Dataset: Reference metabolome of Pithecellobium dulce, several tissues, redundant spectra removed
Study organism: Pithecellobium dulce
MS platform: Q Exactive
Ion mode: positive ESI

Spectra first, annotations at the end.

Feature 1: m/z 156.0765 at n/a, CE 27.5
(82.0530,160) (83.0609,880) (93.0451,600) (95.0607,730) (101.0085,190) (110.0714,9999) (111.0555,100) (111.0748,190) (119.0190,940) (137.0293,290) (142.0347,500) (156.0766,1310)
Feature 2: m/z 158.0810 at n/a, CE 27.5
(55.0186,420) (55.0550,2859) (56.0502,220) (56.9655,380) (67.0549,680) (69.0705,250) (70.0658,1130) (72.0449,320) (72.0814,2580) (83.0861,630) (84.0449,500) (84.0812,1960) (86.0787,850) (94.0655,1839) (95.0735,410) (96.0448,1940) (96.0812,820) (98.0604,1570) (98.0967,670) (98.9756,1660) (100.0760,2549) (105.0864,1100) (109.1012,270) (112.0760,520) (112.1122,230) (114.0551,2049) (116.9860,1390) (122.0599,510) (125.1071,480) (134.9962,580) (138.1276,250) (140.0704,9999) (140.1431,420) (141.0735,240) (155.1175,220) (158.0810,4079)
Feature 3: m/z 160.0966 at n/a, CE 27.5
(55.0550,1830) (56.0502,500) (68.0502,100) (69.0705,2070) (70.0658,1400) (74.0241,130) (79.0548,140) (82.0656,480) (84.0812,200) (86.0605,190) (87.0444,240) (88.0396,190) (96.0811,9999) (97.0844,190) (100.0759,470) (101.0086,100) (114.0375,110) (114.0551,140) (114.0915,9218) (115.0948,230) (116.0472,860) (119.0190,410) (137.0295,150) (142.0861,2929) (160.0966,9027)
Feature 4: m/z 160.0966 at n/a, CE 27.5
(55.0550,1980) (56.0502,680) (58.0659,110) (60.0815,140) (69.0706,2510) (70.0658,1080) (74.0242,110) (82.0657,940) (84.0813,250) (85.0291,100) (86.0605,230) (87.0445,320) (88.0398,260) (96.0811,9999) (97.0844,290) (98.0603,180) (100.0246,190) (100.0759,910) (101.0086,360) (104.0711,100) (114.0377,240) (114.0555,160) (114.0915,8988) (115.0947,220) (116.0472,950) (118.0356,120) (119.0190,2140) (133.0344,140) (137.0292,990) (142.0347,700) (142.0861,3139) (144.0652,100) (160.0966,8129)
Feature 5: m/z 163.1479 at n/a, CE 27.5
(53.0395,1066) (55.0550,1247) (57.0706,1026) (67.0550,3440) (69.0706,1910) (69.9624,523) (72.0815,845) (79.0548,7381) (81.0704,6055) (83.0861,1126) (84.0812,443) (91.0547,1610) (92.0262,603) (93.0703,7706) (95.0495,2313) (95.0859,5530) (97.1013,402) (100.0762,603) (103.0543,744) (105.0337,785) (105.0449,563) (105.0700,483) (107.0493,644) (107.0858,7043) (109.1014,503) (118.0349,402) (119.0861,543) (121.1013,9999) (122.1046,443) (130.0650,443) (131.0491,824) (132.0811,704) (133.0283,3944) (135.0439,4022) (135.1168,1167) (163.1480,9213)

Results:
1 (156.0765): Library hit: histidine; C6H9N3O2; [M+H]+; NC(Cc1c[nH]cn1)C(=O)O.
Peak assignments: m/z 83.0609 C4H7N2+ (*Cc1c[nH]cn1) | m/z 93.0451 C5H5N2+ | m/z 95.0607 C5H7N2+ | m/z 110.0714 C5H8N3+ histidine immonium | m/z 156.0766 C6H10N3O2+ precursor
2 (158.0810): Likely formula C7H11NO3 ([M+H]+, ion C7H12NO3+).
Peak assignments: m/z 55.0186 C3H3O+ | m/z 55.0550 C4H7+ | m/z 67.0549 C5H7+ | m/z 70.0658 C4H8N+ | m/z 72.0814 C4H10N+ | m/z 83.0861 C6H11+ | m/z 84.0449 C4H6NO+ | m/z 84.0812 C5H10N+ | m/z 94.0655 C6H8N+ | m/z 96.0448 C5H6NO+ | m/z 96.0812 C6H10N+ | m/z 98.0604 C5H8NO+ | m/z 100.0760 C5H10NO+ | m/z 112.0760 C6H10NO+ | m/z 114.0551 C5H8NO2+ | m/z 122.0599 C7H8NO+ | m/z 140.0704 C7H10NO2+ | m/z 158.0810 C7H12NO3+ precursor
Candidates for C7H11NO3 [M+H]+, with the chance of each: 3-hydroxy-2-(prop-2-ynylamino)butanoic acid, C#CCNC(C(=O)O)C(C)O (16%) | 1,2-dihydroxy-1,2,5,6,7,8-hexahydropyrrolizin-3-one, O=C1C(O)C(O)C2CCCN12 (3%) | something else (81%)
3 (160.0966): Likely formula C7H13NO3 ([M+H]+, ion C7H14NO3+). Estimated probability 0.94.
Peak assignments: m/z 55.0550 C4H7+ | m/z 56.0502 C3H6N+ | m/z 69.0705 C5H9+ | m/z 70.0658 C4H8N+ | m/z 82.0656 C5H8N+ | m/z 96.0811 C6H10N+ | m/z 100.0759 C5H10NO+ | m/z 114.0915 C6H12NO+ | m/z 142.0861 C7H12NO2+ | m/z 160.0966 C7H14NO3+ precursor
4 (160.0966): Likely formula C7H13NO3 ([M+H]+, ion C7H14NO3+). Estimated probability 0.93.
Peak assignments: m/z 55.0550 C4H7+ | m/z 56.0502 C3H6N+ | m/z 69.0706 C5H9+ | m/z 70.0658 C4H8N+ | m/z 82.0657 C5H8N+ | m/z 96.0811 C6H10N+ | m/z 100.0759 C5H10NO+ | m/z 114.0915 C6H12NO+ | m/z 142.0861 C7H12NO2+ | m/z 160.0966 C7H14NO3+ precursor
5 (163.1479): Composition C12H19+; not identified further.
Peak assignments: m/z 53.0395 C4H5+ | m/z 55.0550 C4H7+ | m/z 57.0706 C4H9+ | m/z 67.0550 C5H7+ | m/z 69.0706 C5H9+ | m/z 79.0548 C6H7+ | m/z 81.0704 C6H9+ | m/z 83.0861 C6H11+ | m/z 91.0547 C7H7+ | m/z 93.0703 C7H9+ | m/z 95.0859 C7H11+ | m/z 97.1013 C7H13+ | m/z 105.0700 C8H9+ | m/z 107.0858 C8H11+ | m/z 109.1014 C8H13+ | m/z 119.0861 C9H11+ | m/z 121.1013 C9H13+ | m/z 135.1168 C10H15+ | m/z 163.1480 C12H19+ precursor
